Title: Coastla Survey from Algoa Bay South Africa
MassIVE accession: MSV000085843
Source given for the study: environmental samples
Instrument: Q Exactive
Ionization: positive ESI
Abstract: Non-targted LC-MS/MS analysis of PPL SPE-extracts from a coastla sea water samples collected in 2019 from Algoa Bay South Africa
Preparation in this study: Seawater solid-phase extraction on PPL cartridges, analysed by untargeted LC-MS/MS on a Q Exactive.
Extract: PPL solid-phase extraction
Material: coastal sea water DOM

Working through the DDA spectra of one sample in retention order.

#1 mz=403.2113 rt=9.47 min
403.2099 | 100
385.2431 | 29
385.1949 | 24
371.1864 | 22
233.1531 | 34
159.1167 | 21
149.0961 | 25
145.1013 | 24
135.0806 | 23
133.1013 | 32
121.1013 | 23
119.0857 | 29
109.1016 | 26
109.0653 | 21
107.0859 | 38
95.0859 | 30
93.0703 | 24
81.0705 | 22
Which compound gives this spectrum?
The ion is C23H31O6+. (p = 1.00).
Peak formulas, by exact mass: m/z 81.0705 C6H9+ | m/z 93.0703 C7H9+ | m/z 95.0859 C7H11+ | m/z 107.0859 C8H11+ | m/z 109.0653 C7H9O+ | m/z 109.1016 C8H13+ | m/z 119.0857 C9H11+ | m/z 233.1531 C15H21O2+ | m/z 371.1864 C22H27O5+ | m/z 403.2099 C23H31O6+ (precursor)

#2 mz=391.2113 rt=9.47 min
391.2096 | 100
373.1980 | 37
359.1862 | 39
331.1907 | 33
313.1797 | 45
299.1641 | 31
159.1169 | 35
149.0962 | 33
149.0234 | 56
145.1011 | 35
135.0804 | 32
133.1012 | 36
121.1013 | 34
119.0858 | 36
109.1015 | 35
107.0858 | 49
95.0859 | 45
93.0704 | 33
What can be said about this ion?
The ion is C22H31O6+. (p = 1.00).
Peak formulas, by exact mass: m/z 93.0704 C7H9+ | m/z 95.0859 C7H11+ | m/z 107.0858 C8H11+ | m/z 109.1015 C8H13+ | m/z 119.0858 C9H11+ | m/z 149.0234 C8H5O3+ | m/z 299.1641 C19H23O3+ | m/z 313.1797 C20H25O3+ | m/z 331.1907 C20H27O4+ | m/z 359.1862 C21H27O5+ | m/z 391.2096 C22H31O6+ (precursor)

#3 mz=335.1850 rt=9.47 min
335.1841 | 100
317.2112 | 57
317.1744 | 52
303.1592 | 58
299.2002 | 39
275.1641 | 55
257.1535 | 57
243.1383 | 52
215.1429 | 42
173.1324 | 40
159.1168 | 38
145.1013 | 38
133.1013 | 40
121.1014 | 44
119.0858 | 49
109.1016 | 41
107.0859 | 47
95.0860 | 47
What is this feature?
The ion is C19H27O5+. (p = 1.00).
Peak formulas, by exact mass: m/z 95.0860 C7H11+ | m/z 107.0859 C8H11+ | m/z 109.1016 C8H13+ | m/z 119.0858 C9H11+ | m/z 173.1324 C13H17+ | m/z 215.1429 C15H19O+ | m/z 243.1383 C16H19O2+ | m/z 257.1535 C17H21O2+ | m/z 275.1641 C17H23O3+ | m/z 303.1592 C18H23O4+ | m/z 317.1744 C19H25O4+ | m/z 335.1841 C19H27O5+ (precursor)

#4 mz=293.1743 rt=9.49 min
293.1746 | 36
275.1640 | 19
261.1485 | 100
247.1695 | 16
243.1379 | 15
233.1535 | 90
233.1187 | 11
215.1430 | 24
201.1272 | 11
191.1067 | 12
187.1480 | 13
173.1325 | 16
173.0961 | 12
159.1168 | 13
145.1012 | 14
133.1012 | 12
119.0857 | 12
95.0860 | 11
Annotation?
The ion is C17H25O4+. (p = 1.00).
Peak formulas, by exact mass: m/z 95.0860 C7H11+ | m/z 119.0857 C9H11+ | m/z 173.1325 C13H17+ | m/z 187.1480 C14H19+ | m/z 191.1067 C12H15O2+ | m/z 201.1272 C14H17O+ | m/z 215.1430 C15H19O+ | m/z 233.1535 C15H21O2+ | m/z 243.1379 C16H19O2+ | m/z 247.1695 C16H23O2+ | m/z 261.1485 C16H21O3+ | m/z 275.1640 C17H23O3+ | m/z 293.1746 C17H25O4+ (precursor)

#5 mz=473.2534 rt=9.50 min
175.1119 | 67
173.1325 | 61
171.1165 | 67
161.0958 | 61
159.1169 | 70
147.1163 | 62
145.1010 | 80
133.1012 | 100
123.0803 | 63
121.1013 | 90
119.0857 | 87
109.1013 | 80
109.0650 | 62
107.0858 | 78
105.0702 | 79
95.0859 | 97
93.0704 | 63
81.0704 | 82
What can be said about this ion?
No confident match or formula.

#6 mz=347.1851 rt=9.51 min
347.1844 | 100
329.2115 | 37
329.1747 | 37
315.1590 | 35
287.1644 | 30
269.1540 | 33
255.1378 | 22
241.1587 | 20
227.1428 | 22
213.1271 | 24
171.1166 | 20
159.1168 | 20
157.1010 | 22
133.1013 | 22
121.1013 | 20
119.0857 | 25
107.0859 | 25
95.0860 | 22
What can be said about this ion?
The ion is C20H27O5+. (p = 1.00).
Peak formulas, by exact mass: m/z 95.0860 C7H11+ | m/z 107.0859 C8H11+ | m/z 119.0857 C9H11+ | m/z 157.1010 C12H13+ | m/z 171.1166 C13H15+ | m/z 213.1271 C15H17O+ | m/z 227.1428 C16H19O+ | m/z 241.1587 C17H21O+ | m/z 255.1378 C17H19O2+ | m/z 269.1540 C18H21O2+ | m/z 287.1644 C18H23O3+ | m/z 315.1590 C19H23O4+ | m/z 329.1747 C20H25O4+ | m/z 347.1844 C20H27O5+ (precursor)

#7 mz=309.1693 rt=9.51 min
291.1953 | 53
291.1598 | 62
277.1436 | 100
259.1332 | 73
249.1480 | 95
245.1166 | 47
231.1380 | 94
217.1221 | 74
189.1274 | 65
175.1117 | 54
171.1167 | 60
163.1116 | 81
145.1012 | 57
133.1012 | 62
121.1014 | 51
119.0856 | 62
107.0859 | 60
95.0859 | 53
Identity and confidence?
Not annotated.

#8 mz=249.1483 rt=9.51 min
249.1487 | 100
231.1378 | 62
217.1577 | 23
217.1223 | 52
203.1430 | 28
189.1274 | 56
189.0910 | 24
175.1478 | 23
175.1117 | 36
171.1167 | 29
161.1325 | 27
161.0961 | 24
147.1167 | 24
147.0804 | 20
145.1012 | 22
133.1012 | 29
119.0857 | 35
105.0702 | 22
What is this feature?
The ion is C15H21O3+. (p = 1.00).
Peak formulas, by exact mass: m/z 105.0702 C8H9+ | m/z 119.0857 C9H11+ | m/z 147.0804 C10H11O+ | m/z 147.1167 C11H15+ | m/z 161.1325 C12H17+ | m/z 171.1167 C13H15+ | m/z 175.1117 C12H15O+ | m/z 175.1478 C13H19+ | m/z 189.0910 C12H13O2+ | m/z 189.1274 C13H17O+ | m/z 203.1430 C14H19O+ | m/z 217.1223 C14H17O2+ | m/z 231.1378 C15H19O2+ | m/z 249.1487 C15H21O3+ (precursor)

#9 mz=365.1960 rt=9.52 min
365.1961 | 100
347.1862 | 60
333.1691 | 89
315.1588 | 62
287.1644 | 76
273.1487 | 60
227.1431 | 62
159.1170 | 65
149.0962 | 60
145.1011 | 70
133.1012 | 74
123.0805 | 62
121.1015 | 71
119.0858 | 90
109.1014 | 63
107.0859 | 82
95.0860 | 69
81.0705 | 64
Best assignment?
Ion C20H29O6+, likely [M+H]+ of C20H28O6; structure open. (p = 0.83).
Possible structures for C20H28O6 [M+H]+ (probability): Penioxalicin, C=C1CC2OC(=O)C(C)C2C(C)(CC(=O)O)C1CCC(C)=C(C)C(=O)O, p=6% | COC(=O)C1(C)CCCC2(C)C(CCC3=CC(=O)OC3)OC(=O)CCC12, p=6% | COC1CC2(CCC3(CCC4OC(=O)C5(C)CCCC3(C)C45)O2)C(=O)O1, p=4% | none of these, p=84%
Peak formulas, by exact mass: m/z 81.0705 C6H9+ | m/z 95.0860 C7H11+ | m/z 107.0859 C8H11+ | m/z 109.1014 C8H13+ | m/z 119.0858 C9H11+ | m/z 227.1431 C16H19O+ | m/z 273.1487 C17H21O3+ | m/z 287.1644 C18H23O3+ | m/z 315.1588 C19H23O4+ | m/z 333.1691 C19H25O5+ | m/z 347.1862 C20H27O5+ | m/z 365.1961 C20H29O6+ (precursor)

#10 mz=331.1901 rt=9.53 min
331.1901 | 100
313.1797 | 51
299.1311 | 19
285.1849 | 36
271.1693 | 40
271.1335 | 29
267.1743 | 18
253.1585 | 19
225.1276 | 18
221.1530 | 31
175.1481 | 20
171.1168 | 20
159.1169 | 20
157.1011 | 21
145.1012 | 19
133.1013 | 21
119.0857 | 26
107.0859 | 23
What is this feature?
The ion is C20H27O4+. (p = 0.99).
Peak formulas, by exact mass: m/z 107.0859 C8H11+ | m/z 119.0857 C9H11+ | m/z 157.1011 C12H13+ | m/z 171.1168 C13H15+ | m/z 175.1481 C13H19+ | m/z 221.1530 C14H21O2+ | m/z 225.1276 C16H17O+ | m/z 253.1585 C18H21O+ | m/z 267.1743 C19H23O+ | m/z 271.1335 C17H19O3+ | m/z 271.1693 C18H23O2+ | m/z 285.1849 C19H25O2+ | m/z 313.1797 C20H25O3+ | m/z 331.1901 C20H27O4+ (precursor)

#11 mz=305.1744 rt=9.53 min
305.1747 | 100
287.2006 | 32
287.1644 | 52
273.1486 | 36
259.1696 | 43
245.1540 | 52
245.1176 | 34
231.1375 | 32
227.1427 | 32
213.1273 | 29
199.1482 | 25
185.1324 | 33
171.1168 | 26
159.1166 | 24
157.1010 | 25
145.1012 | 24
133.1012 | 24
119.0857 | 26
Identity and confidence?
The ion is C18H25O4+. (p = 1.00).
Peak formulas, by exact mass: m/z 119.0857 C9H11+ | m/z 157.1010 C12H13+ | m/z 171.1168 C13H15+ | m/z 185.1324 C14H17+ | m/z 199.1482 C15H19+ | m/z 213.1273 C15H17O+ | m/z 227.1427 C16H19O+ | m/z 231.1375 C15H19O2+ | m/z 245.1176 C15H17O3+ | m/z 245.1540 C16H21O2+ | m/z 259.1696 C17H23O2+ | m/z 273.1486 C17H21O3+ | m/z 287.1644 C18H23O3+ | m/z 305.1747 C18H25O4+ (precursor)

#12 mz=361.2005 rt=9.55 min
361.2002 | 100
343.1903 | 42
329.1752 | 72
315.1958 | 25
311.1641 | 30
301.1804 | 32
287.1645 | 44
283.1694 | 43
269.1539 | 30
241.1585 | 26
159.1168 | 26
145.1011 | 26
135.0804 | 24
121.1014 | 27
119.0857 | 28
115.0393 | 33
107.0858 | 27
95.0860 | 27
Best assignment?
The ion is C21H29O5+. (p = 1.00).
Peak formulas, by exact mass: m/z 95.0860 C7H11+ | m/z 107.0858 C8H11+ | m/z 115.0393 C5H7O3+ | m/z 119.0857 C9H11+ | m/z 241.1585 C17H21O+ | m/z 269.1539 C18H21O2+ | m/z 283.1694 C19H23O2+ | m/z 287.1645 C18H23O3+ | m/z 301.1804 C19H25O3+ | m/z 311.1641 C20H23O3+ | m/z 315.1958 C20H27O3+ | m/z 329.1752 C20H25O4+ | m/z 343.1903 C21H27O4+ | m/z 361.2002 C21H29O5+ (precursor)

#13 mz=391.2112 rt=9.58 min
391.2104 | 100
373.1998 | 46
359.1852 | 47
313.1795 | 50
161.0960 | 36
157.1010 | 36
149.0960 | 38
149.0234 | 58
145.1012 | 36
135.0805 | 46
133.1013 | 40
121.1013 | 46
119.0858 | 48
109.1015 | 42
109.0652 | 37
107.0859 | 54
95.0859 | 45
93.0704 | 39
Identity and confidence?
The ion is C22H31O6+. (p = 1.00).
Peak formulas, by exact mass: m/z 93.0704 C7H9+ | m/z 95.0859 C7H11+ | m/z 107.0859 C8H11+ | m/z 109.0652 C7H9O+ | m/z 109.1015 C8H13+ | m/z 119.0858 C9H11+ | m/z 149.0234 C8H5O3+ | m/z 157.1010 C12H13+ | m/z 313.1795 C20H25O3+ | m/z 359.1852 C21H27O5+ | m/z 391.2104 C22H31O6+ (precursor)

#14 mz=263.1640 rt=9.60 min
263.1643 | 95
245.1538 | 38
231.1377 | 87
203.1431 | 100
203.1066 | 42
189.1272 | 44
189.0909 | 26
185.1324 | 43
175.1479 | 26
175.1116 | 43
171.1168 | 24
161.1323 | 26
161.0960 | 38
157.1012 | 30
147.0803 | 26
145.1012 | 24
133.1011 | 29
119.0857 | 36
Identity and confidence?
The ion is C16H23O3+. (p = 1.00).
Peak formulas, by exact mass: m/z 119.0857 C9H11+ | m/z 147.0803 C10H11O+ | m/z 157.1012 C12H13+ | m/z 161.1323 C12H17+ | m/z 171.1168 C13H15+ | m/z 175.1116 C12H15O+ | m/z 175.1479 C13H19+ | m/z 185.1324 C14H17+ | m/z 189.0909 C12H13O2+ | m/z 189.1272 C13H17O+ | m/z 203.1066 C13H15O2+ | m/z 203.1431 C14H19O+ | m/z 231.1377 C15H19O2+ | m/z 245.1538 C16H21O2+ | m/z 263.1643 C16H23O3+ (precursor)

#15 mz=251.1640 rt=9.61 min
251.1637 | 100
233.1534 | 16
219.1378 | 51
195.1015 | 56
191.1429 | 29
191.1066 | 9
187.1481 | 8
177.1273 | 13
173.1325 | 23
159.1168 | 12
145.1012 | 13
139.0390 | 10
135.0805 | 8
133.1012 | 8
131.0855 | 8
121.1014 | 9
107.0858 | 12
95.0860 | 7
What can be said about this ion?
Ion C15H23O3+, likely [M+H]+ of C15H22O3; structure open. (p = 0.94).
Peak formulas, by exact mass: m/z 95.0860 C7H11+ | m/z 107.0858 C8H11+ | m/z 131.0855 C10H11+ | m/z 139.0390 C7H7O3+ | m/z 173.1325 C13H17+ | m/z 177.1273 C12H17O+ | m/z 187.1481 C14H19+ | m/z 191.1066 C12H15O2+ | m/z 191.1429 C13H19O+ | m/z 195.1015 C11H15O3+ | m/z 219.1378 C14H19O2+ | m/z 233.1534 C15H21O2+ | m/z 251.1637 C15H23O3+ (precursor)

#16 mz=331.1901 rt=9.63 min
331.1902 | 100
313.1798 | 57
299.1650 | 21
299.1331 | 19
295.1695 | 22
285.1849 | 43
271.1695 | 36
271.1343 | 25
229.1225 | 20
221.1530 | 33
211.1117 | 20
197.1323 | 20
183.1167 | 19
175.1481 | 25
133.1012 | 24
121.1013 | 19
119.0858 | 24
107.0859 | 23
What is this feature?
The ion is C20H27O4+. (p = 0.98).
Peak formulas, by exact mass: m/z 107.0859 C8H11+ | m/z 119.0858 C9H11+ | m/z 175.1481 C13H19+ | m/z 183.1167 C14H15+ | m/z 197.1323 C15H17+ | m/z 211.1117 C15H15O+ | m/z 221.1530 C14H21O2+ | m/z 229.1225 C15H17O2+ | m/z 271.1695 C18H23O2+ | m/z 285.1849 C19H25O2+ | m/z 295.1695 C20H23O2+ | m/z 299.1650 C19H23O3+ | m/z 313.1798 C20H25O3+ | m/z 331.1902 C20H27O4+ (precursor)

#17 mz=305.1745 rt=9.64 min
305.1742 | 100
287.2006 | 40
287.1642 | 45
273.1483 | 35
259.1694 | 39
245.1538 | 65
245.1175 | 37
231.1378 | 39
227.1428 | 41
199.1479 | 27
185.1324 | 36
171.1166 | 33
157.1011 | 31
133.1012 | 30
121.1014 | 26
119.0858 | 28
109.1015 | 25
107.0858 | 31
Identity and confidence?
The ion is C18H25O4+. (p = 1.00).
Peak formulas, by exact mass: m/z 107.0858 C8H11+ | m/z 109.1015 C8H13+ | m/z 119.0858 C9H11+ | m/z 157.1011 C12H13+ | m/z 171.1166 C13H15+ | m/z 185.1324 C14H17+ | m/z 199.1479 C15H19+ | m/z 227.1428 C16H19O+ | m/z 231.1378 C15H19O2+ | m/z 245.1175 C15H17O3+ | m/z 245.1538 C16H21O2+ | m/z 259.1694 C17H23O2+ | m/z 273.1483 C17H21O3+ | m/z 287.1642 C18H23O3+ | m/z 305.1742 C18H25O4+ (precursor)

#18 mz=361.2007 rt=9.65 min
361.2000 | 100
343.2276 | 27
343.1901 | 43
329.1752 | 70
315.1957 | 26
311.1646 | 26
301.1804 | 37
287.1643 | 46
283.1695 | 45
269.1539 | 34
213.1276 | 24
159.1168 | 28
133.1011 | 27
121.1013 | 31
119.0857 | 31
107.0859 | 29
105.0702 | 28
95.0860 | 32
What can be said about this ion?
The ion is C21H29O5+. (p = 1.00).
Peak formulas, by exact mass: m/z 95.0860 C7H11+ | m/z 105.0702 C8H9+ | m/z 107.0859 C8H11+ | m/z 119.0857 C9H11+ | m/z 213.1276 C15H17O+ | m/z 269.1539 C18H21O2+ | m/z 283.1695 C19H23O2+ | m/z 287.1643 C18H23O3+ | m/z 301.1804 C19H25O3+ | m/z 311.1646 C20H23O3+ | m/z 315.1957 C20H27O3+ | m/z 329.1752 C20H25O4+ | m/z 343.1901 C21H27O4+ | m/z 361.2000 C21H29O5+ (precursor)

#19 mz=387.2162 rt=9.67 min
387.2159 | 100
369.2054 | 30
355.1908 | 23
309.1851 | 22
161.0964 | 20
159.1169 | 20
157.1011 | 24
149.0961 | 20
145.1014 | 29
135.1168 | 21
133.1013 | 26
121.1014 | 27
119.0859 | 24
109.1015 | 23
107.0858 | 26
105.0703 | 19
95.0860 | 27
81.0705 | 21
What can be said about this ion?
The ion is C23H31O5+. (p = 1.00).
Peak formulas, by exact mass: m/z 81.0705 C6H9+ | m/z 95.0860 C7H11+ | m/z 105.0703 C8H9+ | m/z 107.0858 C8H11+ | m/z 109.1015 C8H13+ | m/z 119.0859 C9H11+ | m/z 135.1168 C10H15+ | m/z 157.1011 C12H13+ | m/z 309.1851 C21H25O2+ | m/z 355.1908 C22H27O4+ | m/z 369.2054 C23H29O4+ | m/z 387.2159 C23H31O5+ (precursor)

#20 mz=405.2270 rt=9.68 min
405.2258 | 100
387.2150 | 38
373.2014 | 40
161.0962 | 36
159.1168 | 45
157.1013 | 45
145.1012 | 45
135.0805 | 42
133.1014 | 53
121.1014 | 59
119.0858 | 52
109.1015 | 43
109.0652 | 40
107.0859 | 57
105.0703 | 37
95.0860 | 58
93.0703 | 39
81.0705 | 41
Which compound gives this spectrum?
Ion C23H33O6+, likely [M+H]+ of C23H32O6; structure open. (p = 0.85).
Peak formulas, by exact mass: m/z 81.0705 C6H9+ | m/z 93.0703 C7H9+ | m/z 95.0860 C7H11+ | m/z 105.0703 C8H9+ | m/z 107.0859 C8H11+ | m/z 109.0652 C7H9O+ | m/z 109.1015 C8H13+ | m/z 119.0858 C9H11+ | m/z 157.1013 C12H13+ | m/z 373.2014 C22H29O5+ | m/z 405.2258 C23H33O6+ (precursor)

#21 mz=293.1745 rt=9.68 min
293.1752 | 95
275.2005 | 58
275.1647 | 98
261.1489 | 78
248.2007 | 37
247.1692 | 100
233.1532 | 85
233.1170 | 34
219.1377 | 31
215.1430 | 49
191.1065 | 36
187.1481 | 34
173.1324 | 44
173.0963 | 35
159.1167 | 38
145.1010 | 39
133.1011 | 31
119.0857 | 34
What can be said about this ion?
The ion is C17H25O4+. (p = 1.00).
Peak formulas, by exact mass: m/z 119.0857 C9H11+ | m/z 173.1324 C13H17+ | m/z 187.1481 C14H19+ | m/z 191.1065 C12H15O2+ | m/z 215.1430 C15H19O+ | m/z 219.1377 C14H19O2+ | m/z 233.1170 C14H17O3+ | m/z 233.1532 C15H21O2+ | m/z 247.1692 C16H23O2+ | m/z 261.1489 C16H21O3+ | m/z 275.1647 C17H23O3+ | m/z 293.1752 C17H25O4+ (precursor)

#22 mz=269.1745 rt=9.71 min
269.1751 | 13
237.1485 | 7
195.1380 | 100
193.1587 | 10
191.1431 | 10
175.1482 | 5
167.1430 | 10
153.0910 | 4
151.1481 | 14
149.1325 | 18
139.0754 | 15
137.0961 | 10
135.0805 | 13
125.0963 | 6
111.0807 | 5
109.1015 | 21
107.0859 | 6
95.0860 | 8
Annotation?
Ion C15H25O4+, likely [M+H]+ of C15H24O4; structure open. (p = 0.91).
Peak formulas, by exact mass: m/z 95.0860 C7H11+ | m/z 107.0859 C8H11+ | m/z 109.1015 C8H13+ | m/z 111.0807 C7H11O+ | m/z 125.0963 C8H13O+ | m/z 137.0961 C9H13O+ | m/z 139.0754 C8H11O2+ | m/z 149.1325 C11H17+ | m/z 151.1481 C11H19+ | m/z 153.0910 C9H13O2+ | m/z 167.1430 C11H19O+ | m/z 175.1482 C13H19+ | m/z 191.1431 C13H19O+ | m/z 193.1587 C13H21O+ | m/z 195.1380 C12H19O2+ | m/z 237.1485 C14H21O3+ | m/z 269.1751 C15H25O4+ (precursor)

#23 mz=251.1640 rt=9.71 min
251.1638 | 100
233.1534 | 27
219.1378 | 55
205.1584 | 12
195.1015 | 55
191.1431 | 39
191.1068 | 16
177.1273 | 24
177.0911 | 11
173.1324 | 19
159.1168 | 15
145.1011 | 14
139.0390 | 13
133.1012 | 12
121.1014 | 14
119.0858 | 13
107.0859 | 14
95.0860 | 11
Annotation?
Ion C15H23O3+, likely [M+H]+ of C15H22O3; structure open. (p = 0.77).
Peak formulas, by exact mass: m/z 95.0860 C7H11+ | m/z 107.0859 C8H11+ | m/z 119.0858 C9H11+ | m/z 139.0390 C7H7O3+ | m/z 173.1324 C13H17+ | m/z 177.0911 C11H13O2+ | m/z 177.1273 C12H17O+ | m/z 191.1068 C12H15O2+ | m/z 191.1431 C13H19O+ | m/z 195.1015 C11H15O3+ | m/z 205.1584 C14H21O+ | m/z 219.1378 C14H19O2+ | m/z 233.1534 C15H21O2+ | m/z 251.1638 C15H23O3+ (precursor)

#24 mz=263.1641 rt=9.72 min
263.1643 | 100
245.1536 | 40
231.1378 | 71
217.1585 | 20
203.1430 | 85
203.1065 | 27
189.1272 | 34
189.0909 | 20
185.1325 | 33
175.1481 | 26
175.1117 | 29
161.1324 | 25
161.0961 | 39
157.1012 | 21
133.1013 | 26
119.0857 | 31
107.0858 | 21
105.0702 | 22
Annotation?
The ion is C16H23O3+. (p = 1.00).
Peak formulas, by exact mass: m/z 105.0702 C8H9+ | m/z 107.0858 C8H11+ | m/z 119.0857 C9H11+ | m/z 157.1012 C12H13+ | m/z 161.1324 C12H17+ | m/z 175.1117 C12H15O+ | m/z 175.1481 C13H19+ | m/z 185.1325 C14H17+ | m/z 189.0909 C12H13O2+ | m/z 189.1272 C13H17O+ | m/z 203.1065 C13H15O2+ | m/z 203.1430 C14H19O+ | m/z 217.1585 C15H21O+ | m/z 231.1378 C15H19O2+ | m/z 245.1536 C16H21O2+ | m/z 263.1643 C16H23O3+ (precursor)

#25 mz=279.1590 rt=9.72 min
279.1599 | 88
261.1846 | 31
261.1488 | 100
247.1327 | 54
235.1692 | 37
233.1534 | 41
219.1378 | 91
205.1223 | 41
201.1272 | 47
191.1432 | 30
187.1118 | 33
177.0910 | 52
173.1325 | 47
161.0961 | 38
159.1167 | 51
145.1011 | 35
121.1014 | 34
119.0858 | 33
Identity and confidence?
Ion C16H23O4+, likely [M+H]+ of C16H22O4; structure open. (p = 0.87).
Peak formulas, by exact mass: m/z 119.0858 C9H11+ | m/z 173.1325 C13H17+ | m/z 177.0910 C11H13O2+ | m/z 187.1118 C13H15O+ | m/z 191.1432 C13H19O+ | m/z 201.1272 C14H17O+ | m/z 205.1223 C13H17O2+ | m/z 219.1378 C14H19O2+ | m/z 233.1534 C15H21O2+ | m/z 235.1692 C15H23O2+ | m/z 247.1327 C15H19O3+ | m/z 261.1488 C16H21O3+ | m/z 279.1599 C16H23O4+ (precursor)

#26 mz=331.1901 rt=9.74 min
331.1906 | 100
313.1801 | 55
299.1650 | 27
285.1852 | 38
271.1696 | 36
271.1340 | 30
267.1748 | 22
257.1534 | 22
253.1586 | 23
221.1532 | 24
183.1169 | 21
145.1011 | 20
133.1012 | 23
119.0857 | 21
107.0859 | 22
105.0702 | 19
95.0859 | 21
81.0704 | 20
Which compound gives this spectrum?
The ion is C20H27O4+. (p = 1.00).
Peak formulas, by exact mass: m/z 81.0704 C6H9+ | m/z 95.0859 C7H11+ | m/z 105.0702 C8H9+ | m/z 107.0859 C8H11+ | m/z 119.0857 C9H11+ | m/z 183.1169 C14H15+ | m/z 221.1532 C14H21O2+ | m/z 253.1586 C18H21O+ | m/z 257.1534 C17H21O2+ | m/z 267.1748 C19H23O+ | m/z 271.1340 C17H19O3+ | m/z 271.1696 C18H23O2+ | m/z 285.1852 C19H25O2+ | m/z 299.1650 C19H23O3+ | m/z 313.1801 C20H25O3+ | m/z 331.1906 C20H27O4+ (precursor)

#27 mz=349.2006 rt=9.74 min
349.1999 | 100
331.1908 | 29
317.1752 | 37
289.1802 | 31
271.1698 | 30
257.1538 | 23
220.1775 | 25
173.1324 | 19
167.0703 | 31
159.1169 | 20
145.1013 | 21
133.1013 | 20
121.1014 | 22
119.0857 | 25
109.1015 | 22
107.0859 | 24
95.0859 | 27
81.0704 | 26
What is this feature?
The ion is C20H29O5+. (p = 1.00).
Peak formulas, by exact mass: m/z 81.0704 C6H9+ | m/z 95.0859 C7H11+ | m/z 107.0859 C8H11+ | m/z 109.1015 C8H13+ | m/z 119.0857 C9H11+ | m/z 167.0703 C9H11O3+ | m/z 173.1324 C13H17+ | m/z 257.1538 C17H21O2+ | m/z 271.1698 C18H23O2+ | m/z 289.1802 C18H25O3+ | m/z 317.1752 C19H25O4+ | m/z 331.1908 C20H27O4+ | m/z 349.1999 C20H29O5+ (precursor)

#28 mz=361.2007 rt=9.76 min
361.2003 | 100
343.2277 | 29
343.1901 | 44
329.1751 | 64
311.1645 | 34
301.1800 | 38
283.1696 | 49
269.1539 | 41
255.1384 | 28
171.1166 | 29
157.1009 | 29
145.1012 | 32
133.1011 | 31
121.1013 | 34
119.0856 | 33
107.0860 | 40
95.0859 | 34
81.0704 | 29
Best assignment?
The ion is C21H29O5+. (p = 1.00).
Peak formulas, by exact mass: m/z 81.0704 C6H9+ | m/z 95.0859 C7H11+ | m/z 107.0860 C8H11+ | m/z 119.0856 C9H11+ | m/z 157.1009 C12H13+ | m/z 171.1166 C13H15+ | m/z 255.1384 C17H19O2+ | m/z 269.1539 C18H21O2+ | m/z 283.1696 C19H23O2+ | m/z 301.1800 C19H25O3+ | m/z 311.1645 C20H23O3+ | m/z 329.1751 C20H25O4+ | m/z 343.1901 C21H27O4+ | m/z 361.2003 C21H29O5+ (precursor)

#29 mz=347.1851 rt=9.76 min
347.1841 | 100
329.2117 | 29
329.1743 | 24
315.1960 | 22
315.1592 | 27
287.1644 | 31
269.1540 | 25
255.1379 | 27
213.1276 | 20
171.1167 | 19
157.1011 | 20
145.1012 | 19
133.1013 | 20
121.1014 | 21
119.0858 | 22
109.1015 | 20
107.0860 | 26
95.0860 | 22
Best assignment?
The ion is C20H27O5+. (p = 1.00).
Peak formulas, by exact mass: m/z 95.0860 C7H11+ | m/z 107.0860 C8H11+ | m/z 109.1015 C8H13+ | m/z 119.0858 C9H11+ | m/z 157.1011 C12H13+ | m/z 171.1167 C13H15+ | m/z 213.1276 C15H17O+ | m/z 255.1379 C17H19O2+ | m/z 269.1540 C18H21O2+ | m/z 287.1644 C18H23O3+ | m/z 315.1592 C19H23O4+ | m/z 329.1743 C20H25O4+ | m/z 347.1841 C20H27O5+ (precursor)
